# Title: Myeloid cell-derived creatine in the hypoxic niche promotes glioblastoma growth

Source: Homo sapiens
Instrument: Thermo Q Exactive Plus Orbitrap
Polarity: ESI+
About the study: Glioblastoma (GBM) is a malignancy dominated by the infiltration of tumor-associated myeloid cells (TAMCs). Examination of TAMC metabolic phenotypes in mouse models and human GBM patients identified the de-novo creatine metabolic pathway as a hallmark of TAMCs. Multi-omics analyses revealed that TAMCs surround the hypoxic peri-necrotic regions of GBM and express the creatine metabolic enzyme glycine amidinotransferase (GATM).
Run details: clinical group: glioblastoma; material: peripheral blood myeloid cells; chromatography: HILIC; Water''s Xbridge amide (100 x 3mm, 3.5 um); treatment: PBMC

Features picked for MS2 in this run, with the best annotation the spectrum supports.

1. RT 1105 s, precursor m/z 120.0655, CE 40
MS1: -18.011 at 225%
56.0497/31% "C3H6N+ (loss of CH2O2 + H2O)";72.0807/10%;74.0600/100% "C3H8NO+ (loss of CH2O2)";102.0551/21% "C4H8NO2+ (loss of H2O)"
Annotation: C4H10NO3+; most likely C4H9NO3 as [M+H]+. No structure assigned. Estimated probability 1.00.
Candidates for C4H9NO3 [M+H]+, with the chance of each: threonine, CC(O)C(N)C(=O)O (16%) | none of these (84%)

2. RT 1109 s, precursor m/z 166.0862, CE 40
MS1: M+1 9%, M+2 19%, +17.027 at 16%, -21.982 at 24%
54.0274/3%;87.0439/7% "C4H7O2+ (loss of C5H5N)";103.0539/4%;120.0808/100% "C8H10N+ phenylalanine immonium";124.0868/8%;131.0487/4%;166.0856/8% "C9H12NO2+ (precursor)"
Annotation: Phenylalanine, NC(Cc1ccccc1)C(=O)O; C9H11NO2, [M+H]+. No standard was run. Likely class: Carboxylic acids and derivatives. Estimated probability 0.93.
Candidates for C9H11NO2 [M+H]+, with the chance of each: Phenylalanine, NC(Cc1ccccc1)C(=O)O (93%) | none of these (7%)

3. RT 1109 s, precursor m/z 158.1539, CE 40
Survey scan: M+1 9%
57.0701/4% "C4H9+ (loss of C5H11NO)";58.0654/41% "C3H8N+ (loss of C6H12O)";70.0652/33% "C4H8N+ (loss of C5H12O)";72.0808/44% "C4H10N+ (loss of C5H10O)";84.0808/30% "C5H10N+ (loss of C4H10O)";85.0648/6% "C5H9O+ (loss of C4H11N)";86.0962/3% "C5H12N+ (loss of C4H8O)";89.1073/33%;95.0855/4% "C7H11+ (loss of C2H9NO)";98.0965/9% "C6H12N+ (loss of C3H8O)";102.0914/6% "C5H12NO+ (loss of C4H8)";115.1228/4%;123.1167/9% "C9H15+ (loss of H2O + NH3)";158.1539/100% "C9H20NO+ (precursor)"
Annotation: C9H20NO+; most likely C9H19NO as [M+H]+. No structure assigned. Estimated probability 0.74.
Candidates for C9H19NO [M+H]+, with the chance of each: 2,2,6,6-Tetramethyl-4-piperidinol, CC1(C)CC(O)CC(C)(C)N1 (44%) | none of these (56%)

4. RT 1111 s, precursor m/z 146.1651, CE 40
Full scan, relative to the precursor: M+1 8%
58.0654/4% "C3H8N+ (loss of C4H12N2)";72.0808/100% "C4H10N+ from *CCCCN";75.0915/6% "C3H11N2+ (loss of C4H9N)";84.0806/5%;112.1119/23%;129.1386/11% "C7H17N2+ (loss of NH3)";146.1652/6% "C7H20N3+ (precursor)"
Annotation: Level 2: spermidine | C7H19N3 | [M+H]+ | NCCCCNCCCN

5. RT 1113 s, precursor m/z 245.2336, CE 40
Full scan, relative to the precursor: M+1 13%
58.0653/6% "C3H8N+ (loss of C9H21N3O)";72.0444/2% "C3H6NO+ (loss of C9H23N3)";72.0809/5%;84.0808/10% "C5H10N+ (loss of C7H19N3O)";100.0757/100% "C5H10NO+ from *CCCNC(C)=O";112.1121/84% "C7H14N+ (loss of C5H15N3O)";129.1386/52% "C7H17N2+ from *CCCCNCCCN";171.1491/29% "C9H19N2O+ from *CCCCNCCCNC(C)=O"
Annotation: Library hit: N1-acetylspermine; C12H28N4O; [M+H]+; CC(=O)NCCCNCCCCNCCCN.

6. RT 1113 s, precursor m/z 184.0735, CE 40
60.0811/22% "C3H10N+ (loss of C2H5O4P)";64.9740/21%;74.9982/19%;83.8946/19%;86.0964/88% "C5H12N+ (loss of H3PO4)";124.9999/72% "C2H6O4P+ (loss of C3H9N)";162.1533/20%;184.0730/100% "C5H15NO4P+ (precursor)"
Annotation: Composition C5H15NO4P+; not identified further. Estimated probability 1.00.

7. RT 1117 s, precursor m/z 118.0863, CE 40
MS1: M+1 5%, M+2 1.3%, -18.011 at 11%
55.0545/9% "C4H7+ (loss of CH5NO2)";72.0808/100% "C4H10N+ (loss of CH2O2)";118.0861/7% "C5H12NO2+ (precursor)"
Annotation: Composition C5H12NO2+; not identified further. Likely class: Carboxylic acids and derivatives. Estimated probability 1.00.

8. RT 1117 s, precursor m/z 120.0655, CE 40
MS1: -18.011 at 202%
56.0496/43% "C3H6N+ (loss of CH2O2 + H2O)";74.0600/100% "C3H8NO+ (loss of CH2O2)";102.0547/18% "C4H8NO2+ (loss of H2O)"
Annotation: C4H10NO3+; most likely C4H9NO3 as [M+H]+. No structure assigned. Estimated probability 1.00.
Candidates for C4H9NO3 [M+H]+, with the chance of each: threonine, CC(O)C(N)C(=O)O (16%) | none of these (84%)

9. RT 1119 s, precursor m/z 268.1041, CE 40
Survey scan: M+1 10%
136.0618/100% "C5H6N5+ (loss of C5H8O4)"
Annotation: Ion formula probably C10H14N5O4+. Estimated probability 0.87.
Candidates for C10H13N5O4 [M+H]+, with the chance of each: 2-(hydroxymethyl)-5-(2-imino-1H-purin-9-yl)oxolane-3,4-diol, N=c1nc2c(c[nH]1)ncn2C1OC(CO)C(O)C1O (20%) | Adenosine, Nc1ncnc2c1ncn2C1OC(CO)C(O)C1O (7%) | Nc1nncc2c1ncn2C1OC(CO)C(O)C1O (5%) | 2-(6-aminopurin-9-yl)oxane-3,4,5-triol, Nc1ncnc2c1ncn2C1OCC(O)C(O)C1O (4%) | none of these (64%)

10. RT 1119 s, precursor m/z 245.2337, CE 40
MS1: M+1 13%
58.0654/11% "C3H8N+ (loss of C9H21N3O)";72.0805/6% "C4H10N+ (loss of C8H19N3O)";81.0699/8% "C6H9+ (loss of C6H20N4O)";84.0808/12% "C5H10N+ (loss of C7H19N3O)";88.0757/15% "C4H10NO+ from *CCNC(C)=O";100.0756/100% "C5H10NO+ from *CCCNC(C)=O";101.0789/63%;112.1120/67% "C7H14N+ (loss of C5H15N3O)";113.1154/71%;129.1386/35% "C7H17N2+ from *CCCCNCCCN";130.1422/45%;171.1489/14% "C9H19N2O+ from *CCCCNCCCNC(C)=O";172.1526/38%;228.1956/35%
Annotation: N1-acetylspermine, CC(=O)NCCCNCCCCNCCCN; C12H28N4O, [M+H]+. No standard was run. Estimated probability 0.92.
Candidates for C12H28N4O [M+H]+, with the chance of each: N1-acetylspermine, CC(=O)NCCCNCCCCNCCCN (92%) | CC(=O)NCCCCNCCCNCCCN (5%) | none of these (3%)

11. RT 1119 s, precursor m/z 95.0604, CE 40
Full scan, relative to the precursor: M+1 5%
54.0343/100% "C3H4N+ (loss of C2H3N)";90.1135/8%;95.0604/45% "C5H7N2+ (precursor)"
Annotation: Composition C5H7N2+; not identified further. Another ion of the same compound would help confirm this. Estimated probability 0.92.

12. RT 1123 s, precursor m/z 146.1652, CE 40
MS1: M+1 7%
58.0654/5% "C3H8N+ (loss of C4H12N2)";72.0808/100% "C4H10N+ from *CCCCN";75.0916/6% "C3H11N2+ (loss of C4H9N)";84.0809/4%;112.1120/28%;129.1385/13% "C7H17N2+ (loss of NH3)";146.1649/8% "C7H20N3+ (precursor)"
Annotation: [M+H]+ of spermidine (C7H19N3); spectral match. NCCCCNCCCN
